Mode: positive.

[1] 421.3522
[57.0703,2]
[89.0598,100]
[133.0859,64]
[151.0964,4]
[155.0106,3]
[177.1125,8]
[195.1224,10] C8H19O5+
[239.1489,25] C10H23O6+
ID: Ion C23H49O6+, likely [M+H]+ of C23H48O6; structure open. Likely class: Organooxygen compounds. (p = 0.99). Eluted at 445 s.
Chance of each structure for C23H48O6 [M+H]+: 0.16 2-[2-[2-[2-(2-tridecoxyethoxy)ethoxy]ethoxy]ethoxy]ethanol, CCCCCCCCCCCCCOCCOCCOCCOCCOCCO; 0.08 CCCCCCCCCCCC(C)OCCOCCOCCOCCOCCO (in silico); 0.76 not listed

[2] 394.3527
[57.0704,2]
[71.0857,3]
[89.0598,100]
[90.0633,2]
[107.0704,4] C4H11O3+
[133.0860,43]
[151.0970,7] C6H15O4+
[177.1123,9]
[195.1228,86] C8H19O5+
[196.1265,3]
ID: Ion C21H48NO5+, likely [M+NH4]+ of C21H44O5; structure open. (p = 0.98). Eluted at 446 s.
Chance of each structure for C21H44O5 [M+NH4]+: 0.13 2-[2-[2-(2-tridecoxyethoxy)ethoxy]ethoxy]ethanol, CCCCCCCCCCCCCOCCOCCOCCOCCO; 0.06 2-[2-[2-(2-tridecan-7-yloxyethoxy)ethoxy]ethoxy]ethanol, CCCCCCC(CCCCCC)OCCOCCOCCOCCO; 0.04 CCCCCCCCCCCC(C)OCCOCCOCCOCCO (in silico); 0.77 not listed

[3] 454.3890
[57.0703,4]
[60.0813,13] C3H10N+
[72.0097,4]
[85.0285,100] C4H5O2+
[221.9051,3]
[228.1126,3]
[316.1077,4]
[383.9794,4]
[429.8149,4]
[454.3890,44] C27H52NO4+ precursor
ID: Ion formula C27H52NO4+; adduct and structure open. (p = 1.00). Eluted at 451 s.

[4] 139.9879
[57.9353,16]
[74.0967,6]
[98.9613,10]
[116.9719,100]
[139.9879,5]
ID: Not annotated. Eluted at 454 s.

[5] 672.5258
[87.0440,3]
[89.0598,100] C4H9O2+
[133.0860,56] C6H13O3+
[148.1874,2]
[177.1123,14] C8H17O4+
[335.0861,2]
ID: Ion C34H74NO11+, likely [M+NH4]+ of C34H70O11; structure open. (p = 0.91). Eluted at 458 s.
Chance of each structure for C34H70O11 [M+NH4]+: 0.28 CCCCCCCCCCCCCCOCCOCCOCCOCCOCCOCCOCCOCCOCCOCCO; 0.05 CCCCCCCCCCCCC(C)OCCOCCOCCOCCOCCOCCOCCOCCOCCOCCO (in silico); 0.67 not listed

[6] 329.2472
[81.0700,15] C6H9+
[93.0699,14] C7H9+
[95.0855,13] C7H11+
[119.0855,14] C9H11+
[121.1011,17] C9H13+
[131.0855,13] C10H11+
[133.1012,14] C10H13+
[147.1168,12] C11H15+
[161.1325,13] C12H17+
[329.2473,100] C22H33O2+ precursor
ID: Ion formula C22H33O2+; adduct and structure open. (p = 1.00). Eluted at 463 s.

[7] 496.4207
[89.0598,100]
[90.0632,2]
[133.0860,59]
[134.0895,2]
[177.1122,19]
[195.1232,3]
[239.1485,4]
[283.1749,40] C12H27O7+
[284.1784,3]
ID: Ion C26H58NO7+, likely [M+NH4]+ of C26H54O7; structure open. (p = 0.92). Eluted at 466 s.
Chance of each structure for C26H54O7 [M+NH4]+: 0.30 3,6,9,12,15,18-Hexaoxadotriacontan-1-ol, CCCCCCCCCCCCCCOCCOCCOCCOCCOCCOCCO; 0.07 CCCCCCCCCCCCC(C)OCCOCCOCCOCCOCCOCCO (in silico); 0.63 not listed

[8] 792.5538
[57.0704,85] C4H9+
[67.0546,72] C5H7+
[71.0859,92] C5H11+
[79.0545,61] C6H7+
[81.0701,92] C6H9+
[85.1013,53] C6H13+
[91.0543,84] C7H7+
[93.0700,66] C7H9+
[95.0856,100] C7H11+
[651.5355,89] C43H71O4+
ID: [M+H]+ of PE 40:6, C45H78NO8P (rule-based lipid annotation). Eluted at 477 s.

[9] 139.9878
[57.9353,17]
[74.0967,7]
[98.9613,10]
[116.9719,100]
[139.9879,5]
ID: Unassigned. Eluted at 484 s.

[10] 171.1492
[72.0446,63] C3H6NO+ loss of C6H13N
[83.0857,14] C6H11+ loss of C3H8N2O
[89.0710,93] C3H9N2O+ loss of C6H10
[116.9719,66]
[121.9569,16]
[130.9663,6]
[139.9877,17]
[148.9619,6]
[148.9769,13]
[171.1494,100] C9H19N2O+ precursor
ID: Ion C9H19N2O+, likely [M+H]+ of C9H18N2O; structure open. (p = 0.93). Eluted at 486 s.
Chance of each structure for C9H18N2O [M+H]+: 0.34 3-Cyclohexyl-1,1-dimethylurea, CN(C)C(=O)NC1CCCCC1; 0.04 1-Cyclohexyl-3-ethylurea, CCNC(=O)NC1CCCCC1; 0.62 not listed

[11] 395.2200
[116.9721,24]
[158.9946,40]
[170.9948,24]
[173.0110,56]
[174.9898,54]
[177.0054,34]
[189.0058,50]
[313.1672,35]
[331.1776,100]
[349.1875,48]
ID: No confident match or formula. Eluted at 491 s.

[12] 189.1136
[91.0547,5] C7H7+ loss of C3H6N4
[107.0378,4]
[108.0548,5] C5H6N3+ loss of C5H7N
[110.1050,4]
[148.0871,10] C8H10N3+ loss of C2H3N
[149.0235,11]
[172.0872,19] C10H10N3+ loss of NH3
[189.1141,100] C10H13N4+ precursor
ID: Ion formula C10H13N4+; adduct and structure open. (p = 1.00). Eluted at 497 s.

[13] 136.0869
[67.0546,4] C5H7+ loss of C2H3N3
[79.0544,4] C6H7+ loss of CH3N3
[93.0701,11]
[94.0651,5] C6H8N+ loss of CH2N2
[94.8999,25]
[95.0606,12] C5H7N2+ loss of C2H3N
[95.0855,7]
[96.0681,11]
[109.0761,45] C6H9N2+ loss of HCN
[136.0871,100] C7H10N3+ precursor
ID: Ion formula C7H10N3+; adduct and structure open. (p = 1.00). Eluted at 498 s.

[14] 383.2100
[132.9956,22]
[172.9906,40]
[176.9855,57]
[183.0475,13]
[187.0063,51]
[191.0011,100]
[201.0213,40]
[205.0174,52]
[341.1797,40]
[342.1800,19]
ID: Unassigned. Eluted at 500 s.

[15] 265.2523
[57.0704,25] C4H9+
[69.0703,46] C5H9+
[81.0701,42] C6H9+
[83.0857,44] C6H11+
[95.0856,47] C7H11+
[97.1013,38] C7H13+
[109.1013,30] C8H13+
[135.1167,32] C10H15+
[247.2416,32] C18H31+ loss of H2O
[265.2523,100] C18H33O+ precursor
ID: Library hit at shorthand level: FA 18:1 | C18H34O2 | [M+H-H2O]+. Eluted at 503 s.

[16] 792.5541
[57.0704,89] C4H9+
[67.0546,82] C5H7+
[71.0859,80] C5H11+
[79.0545,73] C6H7+
[81.0701,95] C6H9+
[91.0543,87] C7H7+
[93.0699,65] C7H9+
[95.0856,100] C7H11+
[131.0856,56] C10H11+
[651.5350,97] C43H71O4+
ID: Fragments are those of a phosphatidylethanolamine. Mass fits PE 40:6, C45H78NO8P, as [M+H]+. Sum composition; the individual chains are not resolved. Eluted at 507 s.

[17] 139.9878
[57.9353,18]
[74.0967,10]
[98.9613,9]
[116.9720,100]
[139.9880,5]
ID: Unassigned. Eluted at 515 s.

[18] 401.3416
[81.0700,5] C6H9+
[95.0856,24] C7H11+
[107.0857,5] C8H11+
[109.1016,6] C8H13+
[123.1168,4] C9H15+
[175.1120,5] C12H15O+
[184.0743,6]
[365.3199,5] C27H41+ loss of 2 H2O
[383.3322,16] C27H43O+ loss of H2O
[401.3420,100] C27H45O2+ precursor
ID: Ion formula C27H45O2+; adduct and structure open. (p = 1.00). Eluted at 525 s.

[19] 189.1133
[107.0602,4] C6H7N2+ loss of C4H6N2
[108.0555,3] C5H6N3+ loss of C5H7N
[122.8647,3]
[135.0823,3]
[136.1518,3]
[145.1600,3]
[148.0869,20] C8H10N3+ loss of C2H3N
[149.0237,6]
[172.0868,13] C10H10N3+ loss of NH3
[189.1143,100] C10H13N4+ precursor
ID: Ion formula C10H13N4+; adduct and structure open. (p = 1.00). Eluted at 528 s.

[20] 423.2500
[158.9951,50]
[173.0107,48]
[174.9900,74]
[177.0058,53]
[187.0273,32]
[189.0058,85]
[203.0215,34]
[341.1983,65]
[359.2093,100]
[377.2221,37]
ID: No confident match or formula. Eluted at 528 s.

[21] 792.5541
[57.0704,95] C4H9+
[67.0546,81] C5H7+
[71.0858,85] C5H11+
[79.0544,62] C6H7+
[81.0701,85] C6H9+
[91.0543,83] C7H7+
[93.0699,65] C7H9+
[95.0856,100] C7H11+
[131.0857,59] C10H11+
[651.5352,97] C43H71O4+
ID: Level 3: PE 40:6 | C45H78NO8P | [M+H]+. Eluted at 538 s.

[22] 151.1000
[69.0450,36] C3H5N2+ loss of C4H6N2
[83.0606,34] C4H7N2+ loss of C3H4N2
[88.0043,57]
[93.0448,23] C5H5N2+ loss of C2H6N2
[109.0761,68] C6H9N2+ loss of CH2N2
[110.0715,53] C5H8N3+ loss of C2H3N
[110.0841,32]
[124.0868,22] C6H10N3+ loss of HCN
[134.0713,54] C7H8N3+ loss of NH3
[151.0980,100] C7H11N4+ precursor
ID: Ion formula C7H11N4+; adduct and structure open. (p = 0.92). Eluted at 539 s.

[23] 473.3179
[57.0704,9] C4H9+
[249.0675,28] C13H14O3P+
[305.1299,52] C17H22O3P+
[306.1333,4]
[361.1929,100] C21H30O3P+
[362.1965,10]
[417.2556,29] C25H38O3P+ loss of C4H8
[418.2580,5]
[473.3181,5] C29H46O3P+ precursor
ID: Ion C29H46O3P+, likely [M+H]+ of C29H45O3P; structure open. (p = 0.94). Eluted at 543 s.
Chance of each structure for C29H45O3P [M+H]+: 0.25 CC(C)(C)c1ccc(OP(C)(=O)Oc2ccc(C(C)(C)C)cc2C(C)(C)C)c(C(C)(C)C)c1; 0.14 bis(2,4-ditert-butylphenyl) methyl phosphite, COP(Oc1ccc(C(C)(C)C)cc1C(C)(C)C)Oc1ccc(C(C)(C)C)cc1C(C)(C)C; 0.11 Cc1cc(C(C)(C)C)c(OP(O)Oc2ccc(C(C)(C)C)cc2C(C)(C)C)c(C(C)(C)C)c1; 0.50 not listed

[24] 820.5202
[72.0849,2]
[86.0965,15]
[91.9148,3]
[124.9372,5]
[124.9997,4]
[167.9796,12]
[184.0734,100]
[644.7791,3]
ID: Unknown. Eluted at 544 s.

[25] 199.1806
[55.0094,3]
[72.0447,5] C3H6NO+
[74.0967,100] C4H12N+
[91.0543,9] C7H7+
[96.1014,4]
[100.0758,32] C5H10NO+ loss of C6H13N
[117.9599,27]
[135.9706,4]
[152.8229,4]
[199.1803,29] C11H23N2O+ precursor
ID: Ion C11H23N2O+, likely [M+H]+ of C11H22N2O; structure open. (p = 0.93). Eluted at 545 s.
Chance of each structure for C11H22N2O [M+H]+: 0.38 3-cyclohexyl-1,1-diethylurea, CCN(CC)C(=O)NC1CCCCC1; 0.62 not listed

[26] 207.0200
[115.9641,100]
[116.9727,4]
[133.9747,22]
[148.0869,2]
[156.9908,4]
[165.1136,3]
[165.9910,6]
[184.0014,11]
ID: No confident match or formula. Eluted at 546 s.

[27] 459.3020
[57.0704,19] C4H9+
[235.0519,58] C12H12O3P+
[291.1140,60] C16H20O3P+
[292.1180,5]
[347.1772,100] C20H28O3P+
[348.1802,10]
[403.2400,14] C24H36O3P+ loss of C4H8
ID: Ion C28H44O3P+, likely [M+H]+ of C28H43O3P; structure open. Likely class: Benzene and substituted derivatives. (p = 0.91). Eluted at 548 s.
Chance of each structure for C28H43O3P [M+H]+: 0.49 bis(2,4-ditert-butylphenyl) hydrogen phosphite, CC(C)(C)c1ccc(OP(O)Oc2ccc(C(C)(C)C)cc2C(C)(C)C)c(C(C)(C)C)c1; 0.03 bis(3,5-ditert-butylphenyl) hydrogen phosphite, CC(C)(C)c1cc(OP(O)Oc2cc(C(C)(C)C)cc(C(C)(C)C)c2)cc(C(C)(C)C)c1; 0.03 bis(3,4-ditert-butylphenyl) hydrogen phosphite, CC(C)(C)c1ccc(OP(O)Oc2ccc(C(C)(C)C)c(C(C)(C)C)c2)cc1C(C)(C)C; 0.45 not listed

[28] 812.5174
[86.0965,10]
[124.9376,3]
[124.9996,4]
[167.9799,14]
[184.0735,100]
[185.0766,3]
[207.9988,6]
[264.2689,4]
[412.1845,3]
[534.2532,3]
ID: Not annotated. Eluted at 549 s.

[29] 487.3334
[57.0704,6] C4H9+
[184.0085,4]
[263.0832,39] C14H16O3P+
[319.1452,54] C18H24O3P+
[375.2086,100] C22H32O3P+
[376.2128,17]
[383.9735,3]
[395.4326,3]
[403.3131,3]
[431.2714,30] C26H40O3P+ loss of C4H8
ID: Ion C30H48O3P+, likely [M+H]+ of C30H47O3P; structure open. (p = 0.97). Eluted at 555 s.
Chance of each structure for C30H47O3P [M+H]+: 0.08 CCP(=O)(Oc1ccc(C(C)(C)C)cc1C(C)(C)C)Oc1ccc(C(C)(C)C)cc1C(C)(C)C (in silico); 0.06 bis(2,4-ditert-butyl-6-methylphenyl) hydrogen phosphite, Cc1cc(C(C)(C)C)cc(C(C)(C)C)c1OP(O)Oc1c(C)cc(C(C)(C)C)cc1C(C)(C)C; 0.04 bis(2,4-ditert-butylphenyl) ethyl phosphite, CCOP(Oc1ccc(C(C)(C)C)cc1C(C)(C)C)Oc1ccc(C(C)(C)C)cc1C(C)(C)C; 0.04 bis(2,6-ditert-butyl-4-methylphenyl) hydrogen phosphite, Cc1cc(C(C)(C)C)c(OP(O)Oc2c(C(C)(C)C)cc(C)cc2C(C)(C)C)c(C(C)(C)C)c1; 0.78 not listed

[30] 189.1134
[87.9379,3]
[88.0521,4]
[148.0867,28] C8H10N3+ loss of C2H3N
[158.9487,4]
[172.0873,15] C10H10N3+ loss of NH3
[173.0815,5] C9H9N4+ loss of CH4
[189.1142,100] C10H13N4+ precursor
ID: Ion formula C10H13N4+; adduct and structure open. (p = 1.00). Eluted at 558 s.

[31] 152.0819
[83.0605,15] C4H7N2+ loss of C3H3NO
[88.0046,28]
[89.0020,16]
[97.0094,19]
[110.0715,44] C5H8N3+ loss of C2H2O
[111.0668,23]
[124.0869,28] C6H10N3+ loss of CO
[134.0709,11] C7H8N3+ loss of H2O
[135.0552,20] C7H7N2O+ loss of NH3
[152.0818,100] C7H10N3O+ precursor
ID: Ion formula C7H10N3O+; adduct and structure open. (p = 0.98). Eluted at 562 s.

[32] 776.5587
[67.0546,29] C5H7+
[79.0545,27] C6H7+
[81.0700,26] C6H9+
[91.0543,29] C7H7+
[93.0700,33] C7H9+
[95.0856,20] C7H11+
[105.0700,18] C8H9+
[294.3152,24] C20H40N+
[385.2740,100] C25H37O3+
[392.2926,36] C20H43NO4P+
ID: Ion formula C45H79NO7P+; adduct and structure open. (p = 0.99). Eluted at 565 s.

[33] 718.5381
[57.0705,35] C4H9+
[69.0703,24] C5H9+
[71.0859,29] C5H11+
[81.0699,38] C6H9+
[83.0857,42] C6H11+
[95.0854,46] C7H11+
[97.1015,21] C7H13+
[109.1015,36] C8H13+
[577.5192,100] C37H69O4+
[578.5189,22]
ID: Level 3: PE 34:1 | C39H76NO8P | [M+H]+. Eluted at 573 s.

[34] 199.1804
[74.0968,100] C4H12N+
[83.0856,5] C6H11+
[100.0757,37] C5H10NO+ loss of C6H13N
[115.9640,10]
[117.9597,25]
[144.9367,4]
[158.1544,7] C9H20NO+ loss of C2H3N
[199.1812,31] C11H23N2O+ precursor
ID: Ion C11H23N2O+, likely [M+H]+ of C11H22N2O; structure open. Likely class: Organic carbonic acids and derivatives. (p = 0.98). Eluted at 575 s.
Chance of each structure for C11H22N2O [M+H]+: 0.35 3-cyclohexyl-1,1-diethylurea, CCN(CC)C(=O)NC1CCCCC1; 0.65 not listed

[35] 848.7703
[57.0704,61] C4H9+
[67.0546,48] C5H7+
[69.0703,54] C5H9+
[71.0859,48] C5H11+
[81.0701,98] C6H9+
[83.0857,54] C6H11+
[95.0856,100] C7H11+
[109.1012,45] C8H13+
[549.4882,61] C35H65O4+
[575.5034,66] C37H67O4+
ID: [M+NH4]+ of TG 50:2, C53H98O6 (rule-based lipid annotation). Eluted at 576 s.

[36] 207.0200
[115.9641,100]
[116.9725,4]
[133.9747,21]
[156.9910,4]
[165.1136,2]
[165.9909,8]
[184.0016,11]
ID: No annotation. Eluted at 576 s.

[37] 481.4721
[58.0387,6]
[63.9281,6]
[225.2329,10] C14H29N2+
[226.2169,100] C14H28NO+
[243.2421,8]
[281.2961,9] C18H37N2+
[282.2782,69]
[299.3062,11] C18H39N2O+
[393.9749,7]
ID: Ion C30H61N2O2+, likely [M+H]+ of C30H60N2O2; structure open. (p = 0.95). Eluted at 580 s.
Chance of each structure for C30H60N2O2 [M+H]+: 0.18 CCCCCCCCCCCCCCCC(=O)NCCNC(=O)CCCCCCCCCCC (in silico); 0.82 not listed

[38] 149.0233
[57.8895,4]
[105.0334,6] C7H5O+ loss of CO2
[121.0286,24] C7H5O2+ loss of CO
[121.1012,5]
[123.9644,7]
[149.0236,100] C8H5O3+ precursor
ID: Ion formula C8H5O3+; adduct and structure open. (p = 0.99). Eluted at 582 s.

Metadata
Organism: Mus musculus
Mass spectrometer: Q Exactive
Preparation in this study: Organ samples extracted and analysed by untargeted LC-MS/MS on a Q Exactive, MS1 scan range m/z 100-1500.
This injection: sex: female
Title: ABX 3D Mouse Plates 22-28
